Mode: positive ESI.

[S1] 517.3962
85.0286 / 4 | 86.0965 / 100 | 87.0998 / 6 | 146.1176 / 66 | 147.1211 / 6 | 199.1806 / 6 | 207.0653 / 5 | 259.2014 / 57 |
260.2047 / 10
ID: The ion is C26H53N4O6+. Observed at 2.6 min.
Peaks: m/z 259.2014 C13H27N2O3+; m/z 199.1806 C11H23N2O+; m/z 146.1176 C7H16NO2+; m/z 86.0965 C5H12N+

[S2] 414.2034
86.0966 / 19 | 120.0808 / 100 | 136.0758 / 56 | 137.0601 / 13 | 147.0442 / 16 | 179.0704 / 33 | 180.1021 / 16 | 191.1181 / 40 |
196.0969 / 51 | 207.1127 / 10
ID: Ion C22H28N3O5+, likely [M+H]+ of C22H27N3O5; structure open. Observed at 2.7 min.
Possible structures for C22H27N3O5 [M+H]+ (probability): COC(=O)C(Cc1ccc(O)cc1)NC(=O)C(Cc1ccccc1)NC(=O)C(C)N (in silico) (16%); not listed (84%)
Peaks: m/z 207.1127 C11H15N2O2+; m/z 196.0969 C10H14NO3+; m/z 191.1181 C11H15N2O+; m/z 180.1021 C10H14NO2+; m/z 179.0704 C10H11O3+; m/z 147.0442 C9H7O2+; m/z 137.0601 C8H9O2+; m/z 136.0758 C8H10NO+; m/z 120.0808 C8H10N+; m/z 86.0966 C5H12N+

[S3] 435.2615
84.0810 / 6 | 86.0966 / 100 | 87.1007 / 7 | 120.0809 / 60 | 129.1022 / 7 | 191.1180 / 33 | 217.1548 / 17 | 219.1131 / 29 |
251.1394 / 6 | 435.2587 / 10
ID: Ion C22H35N4O5+, likely [M+H]+ of C22H34N4O5; structure open. Likely class: Polypeptides. Observed at 2.7 min.
Peaks: m/z 435.2587 C22H35N4O5+ (precursor); m/z 251.1394 C13H19N2O3+; m/z 219.1131 C12H15N2O2+; m/z 217.1548 C10H21N2O3+; m/z 191.1180 C11H15N2O+; m/z 129.1022 C6H13N2O+; m/z 120.0809 C8H10N+; m/z 86.0966 C5H12N+; m/z 84.0810 C5H10N+

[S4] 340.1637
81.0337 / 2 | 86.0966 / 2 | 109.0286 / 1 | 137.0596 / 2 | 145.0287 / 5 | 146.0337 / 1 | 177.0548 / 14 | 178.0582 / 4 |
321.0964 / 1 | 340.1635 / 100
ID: Ion C17H23N3NaO3+, likely [M+Na]+ of C17H23N3O3; structure open. Likely class: Carboxylic acids and derivatives. Another ion of the same compound would help confirm this. Observed at 2.7 min.
Peaks: m/z 340.1635 C17H23N3NaO3+ (precursor); m/z 177.0548 C10H9O3+; m/z 145.0287 C9H5O2+; m/z 137.0596 C8H9O2+; m/z 109.0286 C6H5O2+; m/z 86.0966 C5H12N+; m/z 81.0337 C5H5O+

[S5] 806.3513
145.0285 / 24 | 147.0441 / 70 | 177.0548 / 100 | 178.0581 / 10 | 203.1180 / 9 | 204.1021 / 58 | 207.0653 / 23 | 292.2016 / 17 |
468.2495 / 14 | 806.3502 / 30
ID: Ion C42H52N3O13+, likely [M+H]+ of C42H51N3O13; structure open. Observed at 2.7 min.
Peaks: m/z 806.3502 C42H52N3O13+ (precursor); m/z 468.2495 C26H34N3O5+; m/z 292.2016 C16H26N3O2+; m/z 207.0653 C11H11O4+; m/z 204.1021 C12H14NO2+; m/z 203.1180 C12H15N2O+; m/z 177.0548 C10H9O3+; m/z 147.0441 C9H7O2+; m/z 145.0285 C9H5O2+

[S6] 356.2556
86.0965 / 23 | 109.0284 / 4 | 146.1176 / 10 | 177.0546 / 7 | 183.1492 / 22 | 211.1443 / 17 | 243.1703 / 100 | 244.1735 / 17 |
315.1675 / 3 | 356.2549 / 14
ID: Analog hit: diprotin A | CCC(C)C(N)C(=O)N1CCCC1C(=O)NC(C(=O)O)C(C)CC | [M+H]+ | delta +14.0157 | +CH2. 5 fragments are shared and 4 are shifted. Formula C18H33N3O4, [M+H]+. The scaffold is a hypothesis. Observed at 2.8 min.
Peaks: m/z 356.2549 C18H34N3O4+ (precursor); m/z 243.1703 C12H23N2O3+; m/z 211.1443 C11H19N2O2+; m/z 183.1492 C10H19N2O+; m/z 146.1176 C7H16NO2+; m/z 86.0965 C5H12N+

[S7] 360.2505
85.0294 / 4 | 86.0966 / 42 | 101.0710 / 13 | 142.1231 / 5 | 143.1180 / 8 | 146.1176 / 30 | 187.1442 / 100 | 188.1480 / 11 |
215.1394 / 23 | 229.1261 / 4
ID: Ion C17H34N3O5+, likely [M+H]+ of C17H33N3O5; structure open. Observed at 2.8 min.
Peaks: m/z 215.1394 C10H19N2O3+; m/z 187.1442 C9H19N2O2+; m/z 146.1176 C7H16NO2+; m/z 143.1180 C7H15N2O+; m/z 142.1231 C8H16NO+; m/z 101.0710 C4H9N2O+; m/z 86.0966 C5H12N+

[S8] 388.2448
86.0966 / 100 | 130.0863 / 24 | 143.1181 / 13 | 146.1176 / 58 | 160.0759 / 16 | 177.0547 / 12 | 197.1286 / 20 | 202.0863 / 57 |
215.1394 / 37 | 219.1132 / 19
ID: Ion C18H34N3O6+, likely [M+H]+ of C18H33N3O6; structure open. Observed at 2.8 min.
Peaks: m/z 215.1394 C10H19N2O3+; m/z 202.0863 C12H12NO2+; m/z 197.1286 C10H17N2O2+; m/z 177.0547 C10H9O3+; m/z 160.0759 C10H10NO+; m/z 146.1176 C7H16NO2+; m/z 143.1181 C7H15N2O+; m/z 130.0863 C6H12NO2+; m/z 86.0966 C5H12N+

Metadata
Species: Zea mays with Bacillus subtilis
Mass spectrometer: Q-Exactive
Preparation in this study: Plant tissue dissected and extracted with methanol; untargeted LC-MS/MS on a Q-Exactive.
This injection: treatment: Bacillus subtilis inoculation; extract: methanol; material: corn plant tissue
Data set: Corn-Bacillus Interaction V
Accession: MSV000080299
